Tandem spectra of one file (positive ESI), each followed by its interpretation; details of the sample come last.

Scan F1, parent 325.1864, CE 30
55.055[16] (C4H7+);83.086[100] (C6H11+);85.029[6] (C4H5O2+);101.096[20] (C6H13O+);145.050[2];145.123[57] (C8H17O2+);163.133[19] (C8H19O3+)
Ion C14H29O8+, likely [M+H]+ of C14H28O8; structure open. RT = 4.5 min

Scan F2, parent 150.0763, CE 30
56.050[5] (C3H6N+);61.029[11] (C2H5O2+);62.060[100] (C2H8NO+);70.029[3];72.045[17] (C3H6NO+);86.060[3];88.040[4];104.053[7];114.055[5] (C5H8NO2+);132.066[88] (C5H10NO3+);133.032[5];133.050[3];150.077[59] (C5H12NO4+ (precursor))
Ion C5H12NO4+, likely [M+H]+ of C5H11NO4; structure open. RT = 4.0 min.
Ranked candidates for C5H11NO4 [M+H]+: 0.29 2-aminoethyl 2,3-dihydroxypropanoate, NCCOC(=O)C(O)CO; 0.08 2,3-dihydroxy-N-(2-hydroxyethyl)propanamide, O=C(NCCO)C(O)CO (in silico); 0.63 other

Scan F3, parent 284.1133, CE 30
70.065[49] (C4H8N+);81.001[5];85.029[4];87.081[3];109.029[3];112.076[100] (C6H10NO+);122.027[4];135.048[9];140.071[38] (C7H10NO2+);145.050[2];158.081[6] (C7H12NO3+);163.043[3];181.053[12] (C12H7NO+•);238.057[4];284.115[5] (C13H18NO6+ (precursor))
Ion formula C13H18NO6+; adduct and structure open. Likely class: Carboxylic acids and derivatives. RT = 4.3 min

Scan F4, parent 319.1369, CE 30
157.084[1] (C6H14NaO3+);215.191[1];319.137[100] (C12H24NaO8+ (precursor))
Ion C12H24NaO8+, likely [M+Na]+ of C12H24O8; structure open. Likely class: Organooxygen compounds. Another ion of the same compound would help confirm this. RT = 5.0 min

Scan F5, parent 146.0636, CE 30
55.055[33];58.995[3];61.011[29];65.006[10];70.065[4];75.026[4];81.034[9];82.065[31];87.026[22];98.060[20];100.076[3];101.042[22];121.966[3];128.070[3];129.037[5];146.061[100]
No annotation. RT = 4.9 min

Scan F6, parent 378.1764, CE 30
70.065[28] (C4H8N+);109.028[4] (C6H5O2+);112.076[100] (C6H10NO+);117.085[4];135.081[6] (C9H11O+);140.071[72] (C7H10NO2+);158.081[21] (C7H12NO3+);163.075[10] (C10H11O2+);181.086[11] (C10H13O3+);199.096[7] (C10H15O4+);266.103[4];284.113[17] (C13H18NO6+);302.124[5] (C13H20NO7+)
Ion formula C16H28NO9+; adduct and structure open. RT = 4.7 min

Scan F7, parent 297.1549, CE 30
59.049[100] (C3H7O+);117.091[21] (C6H13O2+);135.102[16] (C6H15O3+)
Ion C12H25O8+, likely [M+H]+ of C12H24O8; structure open. Likely class: Organooxygen compounds. RT = 5.2 min

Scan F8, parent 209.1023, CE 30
61.029[10] (C2H5O2+);69.034[10] (C4H5O+);83.049[6] (C5H7O+);85.029[100] (C4H5O2+);91.039[10] (C3H7O3+);95.049[9] (C6H7O+);97.029[17] (C5H5O2+);99.044[8] (C5H7O2+);107.086[6];109.029[7] (C6H5O2+);109.065[8] (C7H9O+);109.101[5];121.101[6];127.039[23] (C6H7O3+);133.102[6];145.050[27] (C6H9O4+);149.096[6];151.112[8];153.091[10];163.112[6];167.143[10];191.144[11]
Ion C8H17O6+, likely [M+H]+ of C8H16O6; structure open. Likely class: Organooxygen compounds. RT = 4.0 min.
Ranked candidates for C8H16O6 [M+H]+: 0.43 Eleutheroside C, CCOC1OC(CO)C(O)C(O)C1O; 0.57 other

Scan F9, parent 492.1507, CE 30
69.034[4];81.034[6] (C5H5O+);85.029[3];97.029[2];106.029[28] (C6H4NO+);109.028[8] (C6H5O2+);119.049[2];123.044[5] (C7H7O2+);124.039[65] (C6H6NO2+);147.044[7] (C9H7O2+);149.060[4] (C9H9O2+);155.070[10] (C8H11O3+);175.039[27] (C10H7O3+);181.086[88] (C10H13O3+);183.065[45] (C9H11O4+);207.065[100] (C11H11O4+);225.076[70] (C11H13O5+);250.071[14] (C12H12NO5+);268.082[91] (C12H14NO6+);474.139[6] (C23H24NO10+)
Ion formula C23H26NO11+; adduct and structure open. RT = 4.5 min

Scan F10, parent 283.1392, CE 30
59.049[64] (C3H7O+);89.060[32] (C4H9O2+);103.076[22] (C5H11O2+);121.086[100] (C5H13O3+)
Ion C11H23O8+, likely [M+H]+ of C11H22O8; structure open. RT = 4.8 min

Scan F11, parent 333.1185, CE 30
85.029[9] (C4H5O2+);111.044[9] (C6H7O2+);127.039[3];139.039[74] (C7H7O3+);141.055[13] (C7H9O3+);171.065[100] (C8H11O4+);267.050[9] (C12H11O7+);285.061[10] (C12H13O8+);315.134[3]
Ion C14H21O9+, likely [M+H]+ of C14H20O9; structure open. Likely class: Organooxygen compounds. RT = 4.0 min.
Ranked candidates for C14H20O9 [M+H]+: 0.23 Koaburaside, COc1cc(OC2OC(CO)C(O)C(O)C2O)cc(OC)c1O; 0.07 Leonuriside A, COc1cc(O)cc(OC)c1OC1OC(CO)C(O)C(O)C1O; 0.03 COc1ccc(O)c(OC2OC(CO)C(O)C(O)C2O)c1OC; 0.03 COc1cc(OC2OC(CO)C(O)C(O)C2O)cc(O)c1OC; 0.64 other

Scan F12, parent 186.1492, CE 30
83.086[5] (C6H11+);86.060[32] (C4H8NO+);87.044[4] (C4H7O2+);100.112[51] (C6H14N+);104.070[2] (C4H10NO2+);123.081[2];138.128[1];151.075[4];168.104[1];168.138[47] (C10H18NO+);186.149[100] (C10H20NO2+ (precursor))
Ion formula C10H20NO2+; adduct and structure open. RT = 4.6 min

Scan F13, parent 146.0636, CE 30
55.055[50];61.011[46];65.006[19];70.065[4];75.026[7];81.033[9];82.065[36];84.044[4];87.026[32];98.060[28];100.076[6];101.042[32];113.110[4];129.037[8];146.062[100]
Unknown. RT = 5.0 min

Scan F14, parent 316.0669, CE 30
70.065[3];106.029[29] (C6H4NO+);112.076[5] (C6H10NO+);124.040[83] (C6H6NO2+);130.065[2];166.050[3];270.061[3];298.057[12] (C12H12NO8+);316.067[100] (C12H14NO9+ (precursor))
Ion formula C12H14NO9+; adduct and structure open. RT = 4.4 min

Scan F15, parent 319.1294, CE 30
85.028[2] (C4H5O2+);121.065[2] (C8H9O+);122.068[1];145.050[1];178.087[1];228.102[1] (C14H14NO2+);230.118[1];231.113[3] (C13H15N2O2+);245.129[2] (C14H17N2O2+);246.112[1];255.114[2];256.097[2] (C15H14NO3+);259.108[8] (C14H15N2O3+);273.124[24] (C15H17N2O3+);291.134[8] (C15H19N2O4+);301.119[28] (C16H17N2O4+);319.129[100] (C16H19N2O5+ (precursor))
Ion C16H19N2O5+, likely [M+H]+ of C16H18N2O5; structure open. RT = 4.3 min

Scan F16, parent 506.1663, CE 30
137.060[6] (C8H9O2+);201.055[12] (C12H9O3+);233.060[3];265.086[10] (C17H13O3+);292.073[3];293.081[16] (C18H13O4+);297.113[4];305.081[8];307.097[28] (C19H15O4+);325.107[100] (C19H17O5+);337.108[12] (C20H17O5+);355.119[2]
Ion formula C24H28NO11+; adduct and structure open. RT = 5.2 min

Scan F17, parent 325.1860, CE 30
55.055[15] (C4H7+);83.086[100] (C6H11+);85.029[4];101.096[7] (C6H13O+);145.123[71] (C8H17O2+);163.133[21] (C8H19O3+)
Ion C14H29O8+, likely [M+H]+ of C14H28O8; structure open. RT = 4.9 min

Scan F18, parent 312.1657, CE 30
57.034[5] (C3H5O+);69.070[11] (C5H9+);75.044[31] (C3H7O2+);85.028[5] (C4H5O2+);97.029[3];97.065[5] (C6H9O+);115.076[100] (C6H11O2+);133.086[45] (C6H13O3+);213.968[2];213.991[3]
Ion C12H26NO8+, likely [M+NH4]+ of C12H22O8; structure open. RT = 4.1 min

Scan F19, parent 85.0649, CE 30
55.018[5] (C3H3O+);56.050[2];57.034[27] (C3H5O+);57.053[5];59.027[1];68.025[1];85.065[100] (C5H9O+ (precursor))
Ion formula C5H9O+; adduct and structure open. May be an in-source fragment. RT = 3.9 min

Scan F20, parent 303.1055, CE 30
70.065[4];112.076[5];113.079[5];122.060[7];136.076[5];138.091[3];140.071[2];141.052[100] (C5H10NaO3+);141.073[3];150.055[3];182.118[2];185.042[30] (C6H10NaO5+);212.108[3];243.113[6];257.129[12];285.124[9];303.105[78] (C11H20NaO8+ (precursor))
Ion C11H20NaO8+, likely [M+Na]+ of C11H20O8; structure open. Another ion of the same compound would help confirm this. RT = 4.6 min

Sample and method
Species: Arabidopsis thaliana
Instrument: Thermo Q Exactive HF hybrid Orbitrap
Method: HILIC amide, positive mode
Material: plant tissue
Title: Arabidopsis Nit1 knockout metabolomics
